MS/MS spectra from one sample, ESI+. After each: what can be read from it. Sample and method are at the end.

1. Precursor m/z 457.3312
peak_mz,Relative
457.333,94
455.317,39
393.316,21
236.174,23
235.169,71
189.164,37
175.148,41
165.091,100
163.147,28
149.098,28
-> Tentative composition C29H45O4+. (p = 0.80). Retention time: 10.2 min.
Peak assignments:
- m/z 163.147 C12H19+
- m/z 165.091 C10H13O2+
- m/z 175.148 C13H19+
- m/z 189.164 C14H21+
- m/z 235.169 C15H23O2+
- m/z 393.316 C28H41O+ (CH2O2 + H2O lost)
- m/z 457.333 C29H45O4+ precursor

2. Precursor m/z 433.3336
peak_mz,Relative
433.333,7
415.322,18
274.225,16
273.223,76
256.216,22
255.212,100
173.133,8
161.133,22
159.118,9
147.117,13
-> Composition C27H45O4+; not identified further. (p = 1.00). Retention time: 10.1 min.
Peak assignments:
- m/z 147.117 C11H15+
- m/z 159.118 C12H15+
- m/z 161.133 C12H17+
- m/z 173.133 C13H17+
- m/z 255.212 C19H27+
- m/z 273.223 C19H29O+
- m/z 415.322 C27H43O3+ (H2O lost)
- m/z 433.333 C27H45O4+ precursor

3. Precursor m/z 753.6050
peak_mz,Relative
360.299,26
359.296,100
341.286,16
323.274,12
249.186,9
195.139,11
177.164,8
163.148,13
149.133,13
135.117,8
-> Composition C48H81O6+; not identified further. Class: Steroids and steroid derivatives. (p = 1.00). Retention time: 10.0 min.
Peak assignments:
- m/z 135.117 C10H15+
- m/z 149.133 C11H17+
- m/z 163.148 C12H19+
- m/z 177.164 C13H21+
- m/z 195.139 C12H19O2+
- m/z 249.186 C16H25O2+
- m/z 323.274 C24H35+
- m/z 341.286 C24H37O+
- m/z 359.296 C24H39O2+

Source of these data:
Sample origin: Homo sapiens
Acquired on: maXis
Study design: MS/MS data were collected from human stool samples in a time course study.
Method: maXis instrument, MS/MS
Material: stool
Study: Human Stool Study from Human Stool
